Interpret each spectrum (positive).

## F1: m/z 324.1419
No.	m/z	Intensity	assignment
1	324.1444	44	C14H23NNaO6+ precursor
2	277.1411	72
3	260.2367	3
4	222.0491	4
5	221.0459	4
6	164.1291	4
7	155.0318	100	C5H8NaO4+
8	137.0959	5	C9H13O+
9	133.1012	3
10	123.1169	54	C9H15+
11	115.0391	6	C5H7O3+
12	96.9951	3
13	95.0857	8	C7H11+
14	93.0701	4
15	91.0547	4	C7H7+
16	83.0858	5	C6H11+
17	81.0702	31	C6H9+
-> Ion C14H23NNaO6+, likely [M+Na]+ of C14H23NO6; structure open. RT 680 s.

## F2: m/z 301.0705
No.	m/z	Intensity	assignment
1	199.0240	21	C8H7O6+
2	197.0084	17	C8H5O6+
3	181.0135	100	C8H5O5+
-> Tentative composition C16H13O6+. RT 667 s.

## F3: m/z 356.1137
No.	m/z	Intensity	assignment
1	339.0872	7	C19H15O6+
2	311.0912	16	C18H15O5+
3	237.0397	4
4	236.0558	16	C11H10NO5+
5	219.0294	37	C11H7O5+
6	209.0450	5	C10H9O5+
7	195.0291	13	C9H7O5+
8	191.0342	100	C10H7O4+
9	163.0393	8	C9H7O3+
10	147.0443	6	C9H7O2+
11	109.0286	4	C6H5O2+
-> Ion formula C19H18NO6+; adduct and structure open. Likely class: Flavonoids. RT 639 s.

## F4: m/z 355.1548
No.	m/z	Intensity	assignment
1	355.1512	5	C21H23O5+ precursor
2	285.0758	47	C16H13O5+
3	235.0970	18	C13H15O4+
4	191.0342	4
5	183.0292	100	C8H7O5+
6	165.0186	32	C8H5O4+
7	163.0393	7	C9H7O3+
8	141.0185	3
-> Ion formula C21H23O5+; adduct and structure open. Likely class: Flavonoids. RT 672 s.

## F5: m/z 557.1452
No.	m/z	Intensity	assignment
1	285.0759	58	C16H13O5+
2	191.0342	4
3	183.0292	100	C8H7O5+
4	165.0186	30	C8H5O4+
5	141.0185	4	C6H5O4+
-> Ion formula C31H25O10+; adduct and structure open. RT 687 s.

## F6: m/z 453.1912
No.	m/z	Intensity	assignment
1	435.1795	65	C26H27O6+
2	417.1696	17	C26H25O5+
3	379.1181	18	C22H19O6+
4	333.1338	66	C18H21O6+
5	315.1225	45	C18H19O5+
6	297.1115	48	C18H17O4+
7	285.0760	43	C16H13O5+
8	277.0709	14	C14H13O6+
9	259.0602	25	C14H11O5+
10	231.0656	19	C13H11O4+
11	217.0506	10	C12H9O4+
12	197.0086	26	C8H5O6+
13	195.0290	20	C9H7O5+
14	193.0141	12	C9H5O5+
15	183.0293	100	C8H7O5+
16	177.0181	12	C9H5O4+
17	165.0187	37	C8H5O4+
18	147.0444	20	C9H7O2+
19	121.1016	33	C9H13+
20	105.0702	10	C8H9+
21	95.0859	11	C7H11+
22	93.0700	10	C7H9+
-> Ion formula C26H29O7+; adduct and structure open. RT 689 s.

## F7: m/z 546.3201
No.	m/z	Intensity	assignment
1	503.2772	5	C25H44O8P+
2	405.3007	100	C25H41O4+
3	387.2904	9	C25H39O3+
4	349.2744	10	C22H37O3+
5	331.2631	16	C22H35O2+
6	289.2168	10	C19H29O2+
7	179.1433	23	C12H19O+
8	175.1484	10	C13H19+
9	147.1169	6	C11H15+
10	136.0620	5
11	135.0807	5	C9H11O+
12	133.1014	10	C10H13+
13	123.0806	11	C8H11O+
14	121.1012	6	C9H13+
15	119.0857	10	C9H11+
16	109.1012	4	C8H13+
17	109.0650	5	C7H9O+
18	107.0856	8	C8H11+
19	105.0701	6	C8H9+
20	95.0857	9	C7H11+
21	93.0700	6	C7H9+
22	81.0701	10	C6H9+
-> Ion formula C27H49NO8P+; adduct and structure open. Likely class: Glycerophospholipids. RT 657 s.

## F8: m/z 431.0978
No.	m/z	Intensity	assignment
1	413.0867	10	C21H17O9+
2	351.0868	19	C20H15O6+
3	311.0390	100	C13H11O9+
4	293.0289	37	C13H9O8+
5	285.0756	23	C16H13O5+
6	275.0185	19	C13H7O7+
7	265.0345	17	C12H9O7+
8	249.0395	49	C12H9O6+
9	247.0237	28	C12H7O6+
10	233.0086	10
11	231.0291	100	C12H7O5+
12	229.0136	18
13	219.0293	20	C11H7O5+
14	209.0082	14	C9H5O6+
15	205.0137	10
16	197.0081	11	C8H5O6+
17	191.0340	18	C10H7O4+
18	189.0184	12
19	183.0291	53	C8H7O5+
20	165.0185	20	C8H5O4+
21	147.0442	12	C9H7O2+
22	121.0286	41	C7H5O2+
-> Ion formula C21H19O10+; adduct and structure open. RT 646 s.

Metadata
Source given for the study: Solanum lycopersicum
Instrument: Q Exactive
Preparation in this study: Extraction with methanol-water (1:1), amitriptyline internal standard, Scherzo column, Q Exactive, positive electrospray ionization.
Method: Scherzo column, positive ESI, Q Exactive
Extract: methanol-water (1:1)
Dataset: Tomato Endophyte Positive Mode
Repository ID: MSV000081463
